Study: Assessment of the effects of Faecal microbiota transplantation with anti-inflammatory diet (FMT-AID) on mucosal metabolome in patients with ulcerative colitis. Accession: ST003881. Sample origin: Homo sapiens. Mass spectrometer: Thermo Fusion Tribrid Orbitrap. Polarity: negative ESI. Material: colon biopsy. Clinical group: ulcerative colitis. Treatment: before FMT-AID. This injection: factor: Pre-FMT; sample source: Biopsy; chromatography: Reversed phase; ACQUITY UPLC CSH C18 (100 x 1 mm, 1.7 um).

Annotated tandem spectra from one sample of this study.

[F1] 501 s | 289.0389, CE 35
SHORT (0-8%): 79.9570; 101.9408; 147.0086; 149.0607 [C9H9O2-]; 222.1748; 231.8276; 241.3022
MEDIUM (8-33%): 121.0293 [C7H5O2-]; 121.0656 [C8H9O-]
TALL (33-100%): 193.0504 [C10H9O4-]
ID: Level 4: C11H13O7S-.

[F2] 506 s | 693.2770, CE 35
SHORT (0-8%): 617.1837
MEDIUM (8-33%): 73.0292 [C3H5O2-]; 85.0292 [C4H5O2-]; 89.0241 [C3H5O3-]; 101.0241 [C4H5O3-]; 113.0241 [C5H5O3-]; 119.0348 [C4H7O4-]; 693.2747 [precursor]
TALL (33-100%): 59.0135 [C2H3O2-]; 71.0135 [C3H3O2-]
ID: Tentative composition C34H45O15-.
Chance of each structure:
  Nomilin glucoside, CC(=O)OC1CC(=O)OC(C)(C)C2CC(=O)C3(C)C(CCC(C)(C(OC4OC(CO)C(O)C(O)C4O)c4ccoc4)C34OC4C(=O)O)C12C as [M-H]- 0.39
  COC(=O)C1(C)C(C2(C)C=CC(=O)C(C)(C)C2COC2OC(CO)C(O)C(O)C2O)CCC2(C)C(c3ccoc3)OC(=O)C3OC321 as [M+HCOO]- 0.04
  none of these 0.57

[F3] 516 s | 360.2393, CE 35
SHORT (0-8%): 61.9881; 72.0450; 80.9566; 89.0241; 90.8731; 156.1389; 184.1339 [C10H18NO2-]; 248.1971
TALL (33-100%): 74.0244 [C2H4NO2-]; 360.2388 [precursor]
ID: C18H34NO6-; most likely C18H35NO6 as [M-H]-. No structure assigned. Likely class: Carboxylic acids and derivatives.
Chance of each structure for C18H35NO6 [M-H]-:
  O=C(O)CNC(=O)CCCCCCCC(O)C(O)CCCCCCO (in silico) 0.15
  none of these 0.85

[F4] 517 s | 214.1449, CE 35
SHORT (0-8%): 56.8971; 57.0342 [C3H5O-]; 64.9275; 79.9570; 139.8378
MEDIUM (8-33%): 61.9880; 134.0066; 197.1182 [C11H17O3-]
TALL (33-100%): 153.1283 [C10H17O-]; 214.1447 [precursor]
ID: The ion is C11H20NO3-.

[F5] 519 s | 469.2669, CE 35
MEDIUM (8-33%): 73.0405 [C2H5N2O-]; 96.9598; 97.0404 [C4H5N2O-]; 98.0245 [C4H4NO2-]; 112.9853; 225.1603 [C12H21N2O2-]
TALL (33-100%): 114.0557 [C5H8NO2-]; 115.0509 [C4H7N2O2-]; 145.0616 [C5H9N2O3-]; 469.2657 [precursor]
ID: C22H37N4O7-; most likely C22H38N4O7 as [M-H]-. No structure assigned.

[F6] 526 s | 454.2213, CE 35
SHORT (0-8%): 59.0095; 100.9336; 112.9853; 121.0288; 163.0518; 296.8615; 314.2695
MEDIUM (8-33%): 62.9637
TALL (33-100%): 151.0161 [C4H8O4P-]; 181.0268 [C5H10O5P-]
ID: Precursor ion composition C19H37NO9P-; no structure assigned.

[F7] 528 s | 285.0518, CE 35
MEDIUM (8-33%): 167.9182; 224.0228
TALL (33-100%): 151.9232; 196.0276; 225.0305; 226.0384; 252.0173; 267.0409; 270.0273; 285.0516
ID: Tentative composition C14H9N2O5-.

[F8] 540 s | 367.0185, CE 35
SHORT (0-8%): 96.9596; 210.0430
MEDIUM (8-33%): 85.0292; 167.1073; 199.0514 [C11H7N2O2-]; 209.0353
TALL (33-100%): 211.0510 [C12H7N2O2-]; 237.0303; 255.0408 [C13H7N2O4-]; 299.0307
ID: C15H8N2NaO8-; most likely C14H8N2O6 as [M-H+HCOONa]-. No structure assigned. Likely class: Diazanaphthalenes. Another ion of the same compound would help confirm this.

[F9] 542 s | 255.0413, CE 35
MEDIUM (8-33%): 54.8966; 79.9570; 158.9510; 199.0515 [C11H7N2O2-]; 203.8690; 209.0354; 210.0435
TALL (33-100%): 211.0514 [C12H7N2O2-]; 237.0304; 255.0410 [precursor]
ID: The ion is C13H7N2O4-.

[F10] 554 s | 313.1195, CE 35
SHORT (0-8%): 185.0077
MEDIUM (8-33%): 59.0136 [C2H3O2-]; 122.0608 [C7H8NO-]; 213.1034 [C13H13N2O-]; 241.1340 [C15H17N2O-]; 242.1188 [C15H16NO2-]; 251.1186 [C16H15N2O-]; 285.1243 [C16H17N2O3-]
TALL (33-100%): 269.1293 [C16H17N2O2-]; 313.1192 [precursor]
ID: C17H17N2O4-; most likely C17H18N2O4 as [M-H]-. No structure assigned.
Chance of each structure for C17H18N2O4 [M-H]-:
  C=CC1=C(C)C(=O)NC1=Cc1[nH]c(C=O)c(CCC(=O)O)c1C 0.29
  C=CC1=C(C)C(=Cc2[nH]c(C=O)c(CCC(=O)O)c2C)NC1=O 0.15
  none of these 0.56

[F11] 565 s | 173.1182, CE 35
MEDIUM (8-33%): 69.9563; 83.9306; 110.1002; 142.0157; 154.9470; 170.1064
TALL (33-100%): 85.9464; 93.0342 [C6H5O-]; 127.1125 [C8H15O-]; 173.1181 [precursor]
ID: The ion is C9H17O3-.

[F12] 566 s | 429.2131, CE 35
SHORT (0-8%): 55.0185; 209.1545; 248.1736; 291.1594 [C17H23O4-]; 357.2759
MEDIUM (8-33%): 61.9880; 191.0557 [C7H11O6-]
TALL (33-100%): 99.0084 [C4H3O3-]; 190.0995 [C12H14O2-•]; 247.1701 [C16H23O2-]
ID: Tentative composition C21H33O9-.

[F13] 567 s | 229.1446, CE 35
SHORT (0-8%): 74.9695; 76.9477; 135.0811 [C9H11O-]; 180.0673; 181.0871 [C10H13O3-]
MEDIUM (8-33%): 79.9571; 211.1337 [C12H19O3-]
TALL (33-100%): 149.0968 [C10H13O-]; 167.1440 [C11H19O-]; 229.1443 [precursor]
ID: The ion is C12H21O4-. Likely class: Fatty Acyls.

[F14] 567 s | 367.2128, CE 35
SHORT (0-8%): 59.0135 [C2H3O2-]; 91.0398 [C3H7O3-]
MEDIUM (8-33%): 174.1047 [C12H14O-•]; 175.1125 [C12H15O-]; 177.1281 [C12H17O-]; 193.1595 [C13H21O-]; 218.0945 [C13H14O3-•]
TALL (33-100%): 83.0135 [C4H3O2-]; 231.1752 [C16H23O-]; 275.1651 [C17H23O3-]
ID: The ion is C20H31O6-. Likely class: Prenol lipids.

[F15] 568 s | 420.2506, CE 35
SHORT (0-8%): 375.2479
TALL (33-100%): 374.2448 [C21H32N3O3-]
ID: The ion is C22H34N3O5-. Likely class: Benzene and substituted derivatives.

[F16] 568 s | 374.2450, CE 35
SHORT (0-8%): 101.0605 [C5H9O2-]; 232.1089 [C12H14N3O2-]; 289.1794 [C18H25O3-]; 290.1872 [C16H24N3O2-]; 316.1664 [C17H22N3O3-]
TALL (33-100%): 374.2447 [precursor]
ID: The ion is C21H32N3O3-. Likely class: Benzene and substituted derivatives.

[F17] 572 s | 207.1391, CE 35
SHORT (0-8%): 59.0136 [C2H3O2-]; 79.9571; 85.0293 [C4H5O2-]; 89.0241; 101.0238; 151.0763 [C9H11O2-]; 152.0840 [C9H12O2-•]
MEDIUM (8-33%): 73.0292 [C3H5O2-]; 161.0451
TALL (33-100%): 207.1387 [precursor]
ID: C13H19O2-; most likely C13H20O2 as [M-H]-. No structure assigned.

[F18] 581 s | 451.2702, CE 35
SHORT (0-8%): 78.9587; 140.0116; 196.0378; 283.2646; 289.2170; 343.2642; 387.2538; 406.2679
TALL (33-100%): 405.2643 [C24H37O5-]
ID: The ion is C25H39O7-. Likely class: Steroids and steroid derivatives.

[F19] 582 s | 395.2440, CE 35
SHORT (0-8%): 69.0343; 87.0449; 147.0660; 177.0765 [C7H13O5-]; 205.1596; 259.1707
MEDIUM (8-33%): 135.0660 [C5H11O4-]; 277.1808 [C17H25O3-]
TALL (33-100%): 59.0136 [C2H3O2-]; 395.2437 [precursor]
ID: The ion is C22H35O6-.

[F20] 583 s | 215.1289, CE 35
MEDIUM (8-33%): 70.9408; 86.0893; 145.8713; 167.1366
TALL (33-100%): 101.0605 [C5H9O2-]
ID: The ion is C11H19O4-.
